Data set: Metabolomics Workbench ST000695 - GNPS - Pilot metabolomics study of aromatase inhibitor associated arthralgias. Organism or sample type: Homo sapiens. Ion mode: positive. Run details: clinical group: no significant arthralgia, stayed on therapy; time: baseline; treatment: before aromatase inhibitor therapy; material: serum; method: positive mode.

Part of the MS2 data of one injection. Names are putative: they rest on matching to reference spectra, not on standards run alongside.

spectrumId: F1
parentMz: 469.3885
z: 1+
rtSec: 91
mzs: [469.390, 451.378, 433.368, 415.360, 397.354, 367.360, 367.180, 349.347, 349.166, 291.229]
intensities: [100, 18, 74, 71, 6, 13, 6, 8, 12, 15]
ion: ["C28H53O5+ (precursor)", "C28H51O4+ (H2O lost)", "C28H49O3+ (2 H2O lost)", "C28H47O2+ (3 H2O lost)", null, "C24H47O2+", null, "C24H45O+", null, null]
Call: Ion C28H53O5+, likely [M+H]+ of C28H52O5; structure open.

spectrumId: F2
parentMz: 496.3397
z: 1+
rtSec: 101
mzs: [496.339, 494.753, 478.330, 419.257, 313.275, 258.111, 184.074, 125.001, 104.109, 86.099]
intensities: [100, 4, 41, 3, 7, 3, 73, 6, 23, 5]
ion: ["C24H51NO7P+ (precursor)", null, "C24H49NO6P+ (H2O lost)", null, "C19H37O3+", "C8H21NO6P+", "C5H15NO4P+", null, null, null]
Call: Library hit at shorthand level: LPC 16:0 | C24H50NO7P | [M+H]+.

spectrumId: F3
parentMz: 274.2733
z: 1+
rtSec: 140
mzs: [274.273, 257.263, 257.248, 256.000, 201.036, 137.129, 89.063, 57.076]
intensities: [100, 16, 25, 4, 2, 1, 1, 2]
ion: ["C16H36NO2+ (precursor)", null, "C16H33O2+ (NH3 lost)", null, null, null, null, null]
Call: Composition C16H36NO2+; not identified further.

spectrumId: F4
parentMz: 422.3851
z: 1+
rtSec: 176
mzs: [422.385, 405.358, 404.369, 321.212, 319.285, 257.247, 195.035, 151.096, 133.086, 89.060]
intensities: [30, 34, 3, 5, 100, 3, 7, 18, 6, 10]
ion: ["C23H52NO5+ (precursor)", "C23H49O5+ (NH3 lost)", null, null, "C18H39O4+", null, null, "C6H15O4+", null, null]
Call: Ion C23H52NO5+, likely [M+NH4]+ of C23H48O5; structure open.

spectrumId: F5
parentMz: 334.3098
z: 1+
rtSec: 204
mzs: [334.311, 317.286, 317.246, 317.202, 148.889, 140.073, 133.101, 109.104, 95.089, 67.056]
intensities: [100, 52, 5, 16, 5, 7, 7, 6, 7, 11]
ion: ["C22H40NO+ (precursor)", "C22H37O+ (NH3 lost)", null, null, null, null, "C10H13+", null, null, null]
Call: Composition C22H40NO+; not identified further.

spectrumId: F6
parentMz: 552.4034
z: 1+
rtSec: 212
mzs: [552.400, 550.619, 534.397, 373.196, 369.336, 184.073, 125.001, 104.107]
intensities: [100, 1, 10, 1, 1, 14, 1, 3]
ion: ["C28H59NO7P+ (precursor)", null, null, null, "C23H45O3+", "C5H15NO4P+", "C2H6O4P+", "C5H14NO+"]
Call: [M+H]+ of LPC 20:0, C28H58NO7P (rule-based lipid annotation).

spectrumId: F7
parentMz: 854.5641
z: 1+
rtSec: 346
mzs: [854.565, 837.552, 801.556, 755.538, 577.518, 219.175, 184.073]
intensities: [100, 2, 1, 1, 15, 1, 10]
ion: ["C50H81NO8P+ (precursor)", null, null, "C46H76O6P+ (C4H5NO2 lost)", "C37H69O4+", "C15H23O+", "C5H15NO4P+"]
Call: Lipid: PC 42:10 (C50H80NO8P, [M+H]+).

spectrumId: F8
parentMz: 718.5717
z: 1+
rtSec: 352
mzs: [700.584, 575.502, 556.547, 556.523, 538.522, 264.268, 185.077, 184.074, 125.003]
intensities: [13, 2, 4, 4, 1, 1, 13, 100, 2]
ion: [null, null, "C38H70NO+", null, null, null, null, "C5H15NO4P+", null]
Call: [M+H]+ of PC O-32:1, C40H80NO7P (rule-based lipid annotation). Sum composition; the individual chains are not resolved.

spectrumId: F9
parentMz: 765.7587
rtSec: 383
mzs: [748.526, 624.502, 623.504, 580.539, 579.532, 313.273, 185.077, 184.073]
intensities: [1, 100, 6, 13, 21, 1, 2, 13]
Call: Unknown.

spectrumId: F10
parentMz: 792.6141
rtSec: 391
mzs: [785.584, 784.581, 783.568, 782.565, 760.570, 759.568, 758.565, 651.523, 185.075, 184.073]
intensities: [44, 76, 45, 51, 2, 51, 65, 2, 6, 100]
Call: No annotation.

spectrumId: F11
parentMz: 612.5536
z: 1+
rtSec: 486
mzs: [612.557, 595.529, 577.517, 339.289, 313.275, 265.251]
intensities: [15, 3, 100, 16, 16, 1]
ion: ["C37H74NO5+ (precursor)", null, "C37H69O4+ (H2O + NH3 lost)", "C21H39O3+", "C19H37O3+", null]
Call: Ion C37H74NO5+, likely [M+NH4]+ of C37H70O5; structure open.

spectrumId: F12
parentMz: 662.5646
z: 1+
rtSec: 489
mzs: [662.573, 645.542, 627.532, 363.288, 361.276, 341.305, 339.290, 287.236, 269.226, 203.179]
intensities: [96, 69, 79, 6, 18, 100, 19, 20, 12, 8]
ion: ["C41H76NO5+ (precursor)", null, "C41H71O4+ (H2O + NH3 lost)", "C23H39O3+", "C23H37O3+", "C21H41O3+", "C21H39O3+", "C20H31O+", "C20H29+", "C15H23+"]
Call: Best ion formula, uncertain: C41H76NO5+.

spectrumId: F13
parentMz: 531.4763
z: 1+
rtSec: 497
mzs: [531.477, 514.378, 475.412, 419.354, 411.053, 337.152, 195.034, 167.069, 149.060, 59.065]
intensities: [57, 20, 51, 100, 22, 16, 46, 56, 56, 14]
ion: ["C35H63O3+ (precursor)", null, "C31H55O3+ (C4H8 lost)", "C27H47O3+", null, null, null, null, "C9H9O2+", null]
Call: Composition C35H63O3+; not identified further. Another ion of the same compound would help confirm this.

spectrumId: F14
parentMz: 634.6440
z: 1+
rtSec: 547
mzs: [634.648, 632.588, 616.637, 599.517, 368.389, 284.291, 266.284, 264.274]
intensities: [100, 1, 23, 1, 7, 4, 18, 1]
ion: ["C42H84NO2+ (precursor)", null, "C42H82NO+ (H2O lost)", null, "C24H50NO+", null, "C18H36N+", null]
Call: Composition C42H84NO2+; not identified further.
Possible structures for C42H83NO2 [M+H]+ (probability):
N-[(E,2S,3R)-3-hydroxyoctadec-4-en-2-yl]tetracosanamide, CCCCCCCCCCCCCC=CC(O)C(C)NC(=O)CCCCCCCCCCCCCCCCCCCCCCC 0.30
not listed 0.70

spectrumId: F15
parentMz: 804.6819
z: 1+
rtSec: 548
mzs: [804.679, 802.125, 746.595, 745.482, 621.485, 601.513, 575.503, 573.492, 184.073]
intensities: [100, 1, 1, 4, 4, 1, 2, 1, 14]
ion: ["C46H95NO7P+ (precursor)", null, null, null, "C34H70O7P+", null, null, null, "C5H15NO4P+"]
Call: [M+H]+ of PC O-38:0, C46H94NO7P (rule-based lipid annotation).

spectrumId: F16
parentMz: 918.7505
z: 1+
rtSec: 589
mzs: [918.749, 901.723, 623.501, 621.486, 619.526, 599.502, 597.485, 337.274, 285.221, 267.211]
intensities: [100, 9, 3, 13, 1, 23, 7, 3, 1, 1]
ion: ["C59H100NO6+ (precursor)", null, "C41H67O4+", "C41H65O4+", null, "C39H67O4+", null, "C21H37O3+", "C20H29O+", null]
Call: Precursor ion composition C59H100NO6+; no structure assigned.

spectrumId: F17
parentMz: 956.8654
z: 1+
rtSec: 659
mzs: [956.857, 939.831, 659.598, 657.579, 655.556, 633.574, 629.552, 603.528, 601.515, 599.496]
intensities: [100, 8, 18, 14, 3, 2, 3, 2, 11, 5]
ion: ["C61H114NO6+ (precursor)", null, "C43H79O4+", "C43H77O4+", "C42H73NO4+•", "C40H75NO4+•", "C41H73O4+", null, null, null]
Call: Formula only (level 4): ion C61H114NO6+; adduct uncertain.

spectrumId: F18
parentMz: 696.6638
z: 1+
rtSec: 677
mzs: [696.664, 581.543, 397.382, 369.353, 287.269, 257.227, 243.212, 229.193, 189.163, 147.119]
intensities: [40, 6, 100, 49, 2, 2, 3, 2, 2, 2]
ion: ["C47H86NO2+ (precursor)", null, "C29H49+", "C27H45+", null, null, null, null, null, null]
Call: [M+NH4]+ of C47H82O2: SE 29:1/18:1, CCCCCCCCC=CCCCCCCCC(=O)OC1CCC2(C)C(=CCC3C2CCC2(C)C(C(C)CCC(CC)C(C)C)CCC32)C1, or an isomer much like it. Class: Steroids and steroid derivatives.
Possible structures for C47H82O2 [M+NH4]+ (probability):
SE 29:1/18:1, CCCCCCCCC=CCCCCCCCC(=O)OC1CCC2(C)C(=CCC3C2CCC2(C)C(C(C)CCC(CC)C(C)C)CCC32)C1 0.29
not listed 0.71

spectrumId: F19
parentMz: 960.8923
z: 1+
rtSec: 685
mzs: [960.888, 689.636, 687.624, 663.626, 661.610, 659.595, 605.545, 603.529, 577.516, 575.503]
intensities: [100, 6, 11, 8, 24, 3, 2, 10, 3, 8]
ion: ["C61H118NO6+ (precursor)", "C44H83NO4+•", null, "C43H83O4+", "C43H81O4+", "C43H79O4+", null, null, "C37H69O4+", "C37H67O4+"]
Call: Precursor ion composition C61H118NO6+; no structure assigned.
